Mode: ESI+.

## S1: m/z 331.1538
123.0441 198 C7H7O2+
149.0597 999 C9H9O2+
161.0597 53 C10H9O2+
165.0542 100 C9H9O3+
285.1477 47 C18H21O3+ loss of CH2O2
295.0956 108
313.1064 154
Ion formula C19H23O5+; adduct and structure open. Eluted at 3.0 min.

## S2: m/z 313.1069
149.0598 999 C9H9O2+
160.7995 54
165.0548 79 C9H9O3+
179.0853 82 C14H11+
195.1186 56
221.1319 70
239.1431 87
267.1369 300
285.1486 66
295.0951 84
295.1287 125
313.1067 207 C18H17O5+ (precursor)
Ion formula C18H17O5+; adduct and structure open. Eluted at 3.0 min.

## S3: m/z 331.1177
123.0442 185 C7H7O2+
149.0597 999 C9H9O2+
161.0594 65 C10H9O2+
165.0547 102 C9H9O3+
239.1432 35
295.0977 109
313.1075 146 C18H17O5+ loss of H2O
331.1174 41 C18H19O6+ (precursor)
C18H19O6+; most likely C18H18O6 as [M+H]+. No structure assigned. Eluted at 3.0 min.
Candidates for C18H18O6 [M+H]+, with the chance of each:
  3,4-bis[(3,4-dihydroxyphenyl)methyl]oxolan-2-one, O=C1OCC(Cc2ccc(O)c(O)c2)C1Cc1ccc(O)c(O)c1: 13%
  O=C1OCC(Cc2cc(O)cc(O)c2)C1Cc1cc(O)cc(O)c1 (in silico): 6%
  something else: 81%

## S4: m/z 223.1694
67.0547 124 C5H7+
69.0701 49 C5H9+
81.0701 465 C6H9+
83.0857 98 C6H11+
93.0699 121 C7H9+
95.0855 999 C7H11+
107.0856 456 C8H11+
109.1012 300 C8H13+
111.0810 55 C7H11O+
119.0845 50
121.1012 125 C9H13+
123.1166 261 C9H15+
163.1482 379 C12H19+ loss of C2H4O2
176.7811 46
176.9796 50
177.1638 94 C13H21+ loss of CH2O2
181.1015 61
187.1483 99 C14H19+ loss of 2 H2O
194.1086 46
205.1584 165 C14H21O+ loss of H2O
223.1694 347 C14H23O2+ (precursor)
Ion formula C14H23O2+; adduct and structure open. Eluted at 3.1 min.

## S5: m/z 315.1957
81.0701 96 C6H9+
93.0699 89 C7H9+
95.0856 114 C7H11+
105.0698 95 C8H9+
107.0856 74 C8H11+
145.1013 127 C11H13+
155.0855 197 C12H11+
157.1014 102 C12H13+
159.1171 136 C12H15+
171.1168 130 C13H15+
183.1168 89 C14H15+
185.1327 81 C14H17+
195.1162 111 C15H15+
197.1326 75 C15H17+
209.1321 179 C16H17+
211.1479 287 C16H19+
223.1481 199 C17H19+ loss of C3H8O3
241.1948 171 C18H25+ loss of C2H2O3
251.1793 525 C19H23+ loss of CH2O2 + H2O
269.1548 130
269.1899 999 C19H25O+ loss of CH2O2
279.2111 92
285.1855 120
287.1647 93
287.2010 116 C19H27O2+ loss of CO
297.1846 183 C20H25O2+ loss of H2O
297.2213 267
315.1954 632 C20H27O3+ (precursor)
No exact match. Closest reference: 7beta,18-Dihydroxykaurenolide, C=C1CC23CC1CCC2C1(C)CCCC2(CO)C(=O)OC(C21)C3O ([M+H]+ 333.2060), shifted by -18.0106 (-H2O). That gives C20H27O3+. Treat the relationship as a lead only. Eluted at 3.0 min.

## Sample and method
Source given for the study: environmental samples
MS platform: Q Exactive
Sample: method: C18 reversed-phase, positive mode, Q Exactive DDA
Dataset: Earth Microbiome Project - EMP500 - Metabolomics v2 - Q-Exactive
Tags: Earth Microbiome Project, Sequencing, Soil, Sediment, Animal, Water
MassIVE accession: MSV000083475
